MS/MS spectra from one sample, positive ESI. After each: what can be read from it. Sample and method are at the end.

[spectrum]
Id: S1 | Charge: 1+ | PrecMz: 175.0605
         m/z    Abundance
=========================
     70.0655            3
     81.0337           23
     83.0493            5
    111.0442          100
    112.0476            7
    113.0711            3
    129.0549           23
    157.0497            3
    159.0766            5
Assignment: The ion is C7H11O5+. Estimated probability 1.00. Elutes at 35 s.
Fragment ions: 81.0337 C5H5O+ (C2H6O4 lost) | 83.0493 C5H7O+ (C2H4O4 lost) | 111.0442 C6H7O2+ (CH2O2 + H2O lost) | 129.0549 C6H9O3+ (CH2O2 lost)

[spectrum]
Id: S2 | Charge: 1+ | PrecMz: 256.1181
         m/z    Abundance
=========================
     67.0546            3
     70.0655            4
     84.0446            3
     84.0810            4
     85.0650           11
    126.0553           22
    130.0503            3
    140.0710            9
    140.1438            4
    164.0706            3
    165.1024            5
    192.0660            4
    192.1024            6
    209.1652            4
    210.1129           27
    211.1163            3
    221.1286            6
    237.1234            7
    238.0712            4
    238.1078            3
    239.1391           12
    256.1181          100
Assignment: Likely formula C12H17NO5 ([M+H]+, ion C12H18NO5+). Estimated probability 0.92. Elutes at 35 s.
Fragment ions: 67.0546 C5H7+ (C7H11NO5 lost) | 70.0655 C4H8N+ (C8H10O5 lost) | 84.0446 C4H6NO+ (C8H12O4 lost) | 84.0810 C5H10N+ (C7H8O5 lost) | 85.0650 C5H9O+ (C7H9NO4 lost) | 126.0553 C6H8NO2+ (C6H10O3 lost) | 130.0503 C5H8NO3+ (C7H10O2 lost) | 140.0710 C7H10NO2+ (C5H8O3 lost) | 140.1438 C9H18N+ (C3O5 lost) | 164.0706 C9H10NO2+ (C3H8O3 lost) | 192.0660 C10H10NO3+ (C2H8O2 lost) | 192.1024 C11H14NO2+ (CH2O2 + H2O lost) | 210.1129 C11H16NO3+ (CH2O2 lost) | 238.1078 C12H16NO4+ (H2O lost) | 256.1181 precursor

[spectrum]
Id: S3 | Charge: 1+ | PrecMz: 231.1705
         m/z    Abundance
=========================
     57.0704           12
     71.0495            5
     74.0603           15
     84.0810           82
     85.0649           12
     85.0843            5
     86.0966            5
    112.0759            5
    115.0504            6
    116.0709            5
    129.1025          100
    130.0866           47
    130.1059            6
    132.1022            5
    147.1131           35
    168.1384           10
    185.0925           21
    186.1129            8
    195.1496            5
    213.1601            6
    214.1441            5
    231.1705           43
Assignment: Likely formula C11H22N2O3 ([M+H]+, ion C11H23N2O3+). Estimated probability 0.95. Elutes at 38 s.
Fragment ions: 57.0704 C4H9+ (C7H14N2O3 lost) | 71.0495 C4H7O+ (C7H16N2O2 lost) | 74.0603 C3H8NO+ (C8H15NO2 lost) | 84.0810 C5H10N+ (C6H13NO3 lost) | 85.0649 C5H9O+ (C6H14N2O2 lost) | 86.0966 C5H12N+ (C6H11NO3 lost) | 112.0759 C6H10NO+ (C5H13NO2 lost) | 115.0504 C4H7N2O2+ (C7H16O lost) | 116.0709 C5H10NO2+ (C6H13NO lost) | 129.1025 C6H13N2O+ (C5H10O2 lost) | 130.0866 C6H12NO2+ (C5H11NO lost) | 132.1022 C6H14NO2+ (C5H9NO lost) | 147.1131 C6H15N2O2+ (C5H8O lost) | 168.1384 C10H18NO+ (CH5NO2 lost) | 186.1129 C9H16NO3+ (C2H7N lost) | 195.1496 C11H19N2O+ (2 H2O lost) | 213.1601 C11H21N2O2+ (H2O lost) | 214.1441 C11H20NO3+ (NH3 lost) | 231.1705 precursor
Possible structures for C11H22N2O3 [M+H]+ (probability): 6-amino-2-(3-methylbutanoylamino)hexanoic acid, CC(C)CC(=O)NC(CCCCN)C(=O)O 0.11 | something else 0.89

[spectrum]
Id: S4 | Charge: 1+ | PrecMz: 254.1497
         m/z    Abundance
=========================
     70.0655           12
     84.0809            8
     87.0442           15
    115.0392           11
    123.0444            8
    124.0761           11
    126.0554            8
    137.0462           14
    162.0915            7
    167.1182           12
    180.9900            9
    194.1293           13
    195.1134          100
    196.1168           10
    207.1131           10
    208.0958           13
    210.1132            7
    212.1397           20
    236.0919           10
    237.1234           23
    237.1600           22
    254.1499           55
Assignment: Tentative composition C12H20N3O3+. Likely class: Carboxylic acids and derivatives. Estimated probability 0.81. Elutes at 38 s.
Fragment ions: 70.0655 C4H8N+ (C8H12N2O3 lost) | 84.0809 C5H10N+ (C7H10N2O3 lost) | 87.0442 C4H7O2+ (C8H13N3O lost) | 115.0392 C5H7O3+ (C7H13N3 lost) | 123.0444 C7H7O2+ (C5H13N3O lost) | 124.0761 C7H10NO+ (C5H10N2O2 lost) | 126.0554 C6H8NO2+ (C6H12N2O lost) | 162.0915 C10H12NO+ (C2H8N2O2 lost) | 167.1182 C9H15N2O+ (C3H5NO2 lost) | 194.1293 C10H16N3O+ (C2H4O2 lost) | 195.1134 C10H15N2O2+ (C2H5NO lost) | 207.1131 C11H15N2O2+ (CH5NO lost) | 210.1132 C11H16NO3+ (CH4N2 lost) | 212.1397 C10H18N3O2+ (C2H2O lost) | 237.1234 C12H17N2O3+ (NH3 lost) | 254.1499 precursor

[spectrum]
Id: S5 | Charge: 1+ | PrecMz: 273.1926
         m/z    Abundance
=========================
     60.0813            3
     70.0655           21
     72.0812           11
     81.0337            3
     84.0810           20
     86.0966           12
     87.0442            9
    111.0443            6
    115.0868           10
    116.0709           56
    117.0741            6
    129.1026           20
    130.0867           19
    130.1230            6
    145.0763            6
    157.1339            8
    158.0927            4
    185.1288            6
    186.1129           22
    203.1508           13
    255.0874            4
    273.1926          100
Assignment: Likely formula C12H24N4O3 ([M+H]+, ion C12H25N4O3+). Estimated probability 0.86. Elutes at 40 s.
Fragment ions: 60.0813 C3H10N+ | 70.0655 C4H8N+ | 72.0812 C4H10N+ | 81.0337 C5H5O+ (C7H20N4O2 lost) | 84.0810 C5H10N+ (C7H15N3O3 lost) | 86.0966 C5H12N+ (C7H13N3O3 lost) | 87.0442 C4H7O2+ (C8H18N4O lost) | 111.0443 C6H7O2+ (C6H18N4O lost) | 115.0868 C5H11N2O+ (C7H14N2O2 lost) | 116.0709 C5H10NO2+ (C7H15N3O lost) | 129.1026 C6H13N2O+ (C6H12N2O2 lost) | 130.0867 C6H12NO2+ (C6H13N3O lost) | 130.1230 C7H16NO+ (C5H9N3O2 lost) | 145.0763 C9H9N2+ (C3H16N2O3 lost) | 157.1339 C8H17N2O+ (C4H8N2O2 lost) | 158.0927 C6H12N3O2+ (C6H13NO lost) | 185.1288 C9H17N2O2+ (C3H8N2O lost) | 186.1129 C9H16NO3+ (C3H9N3 lost) | 203.1508 C8H19N4O2+ (C4H6O lost) | 273.1926 precursor

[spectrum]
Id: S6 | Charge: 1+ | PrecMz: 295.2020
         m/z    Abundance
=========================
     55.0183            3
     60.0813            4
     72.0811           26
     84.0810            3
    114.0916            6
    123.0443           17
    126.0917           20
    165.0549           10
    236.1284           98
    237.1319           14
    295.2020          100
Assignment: The ion is C16H27N2O3+. Estimated probability 0.99. Elutes at 41 s.
Fragment ions: 60.0813 C3H10N+ | 72.0811 C4H10N+ | 114.0916 C6H12NO+ (C10H15NO2 lost) | 123.0443 C7H7O2+ (C9H20N2O lost) | 126.0917 C7H12NO+ (C9H15NO2 lost) | 165.0549 C9H9O3+ (C7H18N2 lost) | 236.1284 C13H18NO3+ (C3H9N lost) | 295.2020 precursor

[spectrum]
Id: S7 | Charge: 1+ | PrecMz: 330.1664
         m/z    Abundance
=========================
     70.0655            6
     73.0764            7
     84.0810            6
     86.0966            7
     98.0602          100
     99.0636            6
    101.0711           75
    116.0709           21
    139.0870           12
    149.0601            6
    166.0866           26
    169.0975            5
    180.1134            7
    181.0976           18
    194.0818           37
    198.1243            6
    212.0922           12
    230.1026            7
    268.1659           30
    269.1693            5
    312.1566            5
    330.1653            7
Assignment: Tentative composition C14H24N3O6+. Estimated probability 0.56. Elutes at 41 s.
Fragment ions: 70.0655 C4H8N+ | 73.0764 C3H9N2+ | 84.0810 C5H10N+ | 86.0966 C5H12N+ | 98.0602 C5H8NO+ | 101.0711 C4H9N2O+ | 116.0709 C5H10NO2+ | 139.0870 C7H11N2O+ (C7H13NO5 lost) | 149.0601 C9H9O2+ (C5H15N3O4 lost) | 166.0866 C9H12NO2+ (C5H12N2O4 lost) | 169.0975 C8H13N2O2+ (C6H11NO4 lost) | 180.1134 C9H14N3O+ (C5H10O5 lost) | 181.0976 C9H13N2O2+ (C5H11NO4 lost) | 194.0818 C10H12NO3+ (C4H12N2O3 lost) | 198.1243 C9H16N3O2+ (C5H8O4 lost) | 212.0922 C10H14NO4+ (C4H10N2O2 lost) | 230.1026 C10H16NO5+ (C4H8N2O lost) | 268.1659 C13H22N3O3+ (CH2O3 lost) | 312.1566 C14H22N3O5+ (H2O lost) | 330.1653 precursor

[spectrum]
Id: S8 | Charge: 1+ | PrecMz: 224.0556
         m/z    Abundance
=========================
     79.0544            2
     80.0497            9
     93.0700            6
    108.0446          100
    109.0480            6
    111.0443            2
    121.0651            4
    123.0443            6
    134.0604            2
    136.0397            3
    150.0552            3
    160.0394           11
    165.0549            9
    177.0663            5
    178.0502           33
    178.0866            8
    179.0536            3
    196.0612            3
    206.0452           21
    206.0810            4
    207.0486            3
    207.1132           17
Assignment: The ion is C10H10NO5+. Estimated probability 0.98. Elutes at 43 s.
Fragment ions: 80.0497 C5H6N+ (C5H4O5 lost) | 93.0700 C7H9+ (C3HNO5 lost) | 108.0446 C6H6NO+ (C4H4O4 lost) | 121.0651 C8H9O+ (C2HNO4 lost) | 123.0443 C7H7O2+ (C3H3NO3 lost) | 160.0394 C9H6NO2+ (CH2O2 + H2O lost) | 165.0549 C9H9O3+ (CHNO2 lost) | 178.0502 C9H8NO3+ (CH2O2 lost) | 206.0452 C10H8NO4+ (H2O lost)
Possible structures for C10H9NO5 [M+H]+ (probability): O=Cc1ccc2n1C(CC(=O)O)C(=O)OC2 (in silico) 0.10 | O=C1C=CC(=NC(CC(=O)O)C(=O)O)C=C1 (in silico) 0.03 | something else 0.87

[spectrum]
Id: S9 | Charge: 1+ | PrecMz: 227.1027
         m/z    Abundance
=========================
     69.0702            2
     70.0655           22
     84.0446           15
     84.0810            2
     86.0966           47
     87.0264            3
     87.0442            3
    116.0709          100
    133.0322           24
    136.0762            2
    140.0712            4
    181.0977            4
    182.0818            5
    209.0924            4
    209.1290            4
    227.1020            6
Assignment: Likely formula C10H14N2O4 ([M+H]+, ion C10H15N2O4+). Estimated probability 0.83. Elutes at 45 s.
Fragment ions: 70.0655 C4H8N+ (C6H7NO4 lost) | 84.0446 C4H6NO+ (C6H9NO3 lost) | 86.0966 C5H12N+ (C5H3NO4 lost) | 116.0709 C5H10NO2+ (C5H5NO2 lost) | 181.0977 C9H13N2O2+ (CH2O2 lost) | 182.0818 C9H12NO3+ (CH3NO lost) | 209.0924 C10H13N2O3+ (H2O lost) | 227.1020 precursor
Possible structures for C10H14N2O4 [M+H]+ (probability): PyroGlu-Pro, O=C1CCC(C(=O)N2CCCC2C(=O)O)N1 0.20 | O=C(O)C1CCC(=O)N1C(=O)C1CCCN1 0.06 | something else 0.74

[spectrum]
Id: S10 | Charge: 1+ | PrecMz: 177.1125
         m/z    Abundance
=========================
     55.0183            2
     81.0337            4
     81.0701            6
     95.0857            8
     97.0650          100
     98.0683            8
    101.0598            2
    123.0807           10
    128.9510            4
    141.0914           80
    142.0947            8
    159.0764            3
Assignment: Likely formula C8H16O4 ([M+H]+, ion C8H17O4+). Estimated probability 0.96. Elutes at 45 s.
Fragment ions: 81.0701 C6H9+ (C2H8O4 lost) | 95.0857 C7H11+ (CH6O4 lost) | 97.0650 C6H9O+ (C2H8O3 lost) | 123.0807 C8H11O+ (3 H2O lost) | 141.0914 C8H13O2+ (2 H2O lost)
Possible structures for C8H16O4 [M+H]+ (probability): CC(O)C1(O)CCC(O)OC1C (in silico) 0.18 | 2,3-Dihydropyrenophorolic acid, CC(O)CCC(O)CCC(=O)O 0.04 | something else 0.78

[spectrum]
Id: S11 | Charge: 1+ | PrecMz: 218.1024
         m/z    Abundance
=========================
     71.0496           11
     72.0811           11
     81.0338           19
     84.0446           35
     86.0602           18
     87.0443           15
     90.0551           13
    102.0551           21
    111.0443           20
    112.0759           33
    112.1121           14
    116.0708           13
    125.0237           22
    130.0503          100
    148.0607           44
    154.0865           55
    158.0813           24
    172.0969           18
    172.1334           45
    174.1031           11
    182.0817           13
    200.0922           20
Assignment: Likely formula C9H15NO5 ([M+H]+, ion C9H16NO5+). Likely class: Carboxylic acids and derivatives. Estimated probability 0.98. Elutes at 45 s.
Fragment ions: 71.0496 C4H7O+ (C5H9NO4 lost) | 72.0811 C4H10N+ (C5H6O5 lost) | 81.0338 C5H5O+ (C4H11NO4 lost) | 84.0446 C4H6NO+ (C5H10O4 lost) | 86.0602 C4H8NO+ (C5H8O4 lost) | 87.0443 C4H7O2+ (C5H9NO3 lost) | 90.0551 C3H8NO2+ (C6H8O3 lost) | 102.0551 C4H8NO2+ (C5H8O3 lost) | 111.0443 C6H7O2+ (C3H9NO3 lost) | 112.0759 C6H10NO+ (C3H6O4 lost) | 112.1121 C7H14N+ (C2H2O5 lost) | 116.0708 C5H10NO2+ (C4H6O3 lost) | 125.0237 C6H5O3+ (C3H11NO2 lost) | 130.0503 C5H8NO3+ (C4H8O2 lost) | 148.0607 C5H10NO4+ (C4H6O lost) | 154.0865 C8H12NO2+ (CH2O2 + H2O lost) | 158.0813 C7H12NO3+ (C2H4O2 lost) | 172.0969 C8H14NO3+ (CH2O2 lost) | 182.0817 C9H12NO3+ (2 H2O lost) | 200.0922 C9H14NO4+ (H2O lost)
Possible structures for C9H15NO5 [M+H]+ (probability): 2-(butanoylamino)pentanedioic acid, CCCC(=O)NC(CCC(=O)O)C(=O)O 0.22 | 2-(2-methylpropanoylamino)pentanedioic acid, CC(C)C(=O)NC(CCC(=O)O)C(=O)O (in silico) 0.03 | something else 0.75

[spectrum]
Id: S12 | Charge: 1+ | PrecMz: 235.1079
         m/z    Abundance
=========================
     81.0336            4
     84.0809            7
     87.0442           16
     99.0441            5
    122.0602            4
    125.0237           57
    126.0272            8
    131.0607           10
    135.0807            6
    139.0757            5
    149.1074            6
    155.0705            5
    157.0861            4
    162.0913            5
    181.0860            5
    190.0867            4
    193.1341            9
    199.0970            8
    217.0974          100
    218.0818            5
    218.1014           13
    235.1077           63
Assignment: The ion is C12H15N2O3+. Estimated probability 0.98. Elutes at 46 s.
Fragment ions: 81.0336 C5H5O+ (C7H10N2O2 lost) | 84.0809 C5H10N+ (C7H5NO3 lost) | 87.0442 C4H7O2+ (C8H8N2O lost) | 99.0441 C5H7O2+ (C7H8N2O lost) | 122.0602 C7H8NO+ (C5H7NO2 lost) | 125.0237 C6H5O3+ (C6H10N2 lost) | 131.0607 C8H7N2+ (C4H8O3 lost) | 135.0807 C9H11O+ (C3H4N2O2 lost) | 139.0757 C8H11O2+ (C4H4N2O lost) | 149.1074 C9H13N2+ (C3H2O3 lost) | 155.0705 C8H11O3+ (C4H4N2 lost) | 157.0861 C8H13O3+ (C4H2N2 lost) | 162.0913 C10H12NO+ (C2H3NO2 lost) | 181.0860 C10H13O3+ (C2H2N2 lost) | 190.0867 C11H12NO2+ (CH3NO lost) | 217.0974 C12H13N2O2+ (H2O lost) | 218.0818 C12H12NO3+ (NH3 lost) | 235.1077 precursor

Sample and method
Sample origin: Homo sapiens
Mass spectrometer: Q Exactive
Study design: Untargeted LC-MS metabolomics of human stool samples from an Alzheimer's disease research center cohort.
Run details: material: stool
Data set: U19 Stanford ADRC Samples
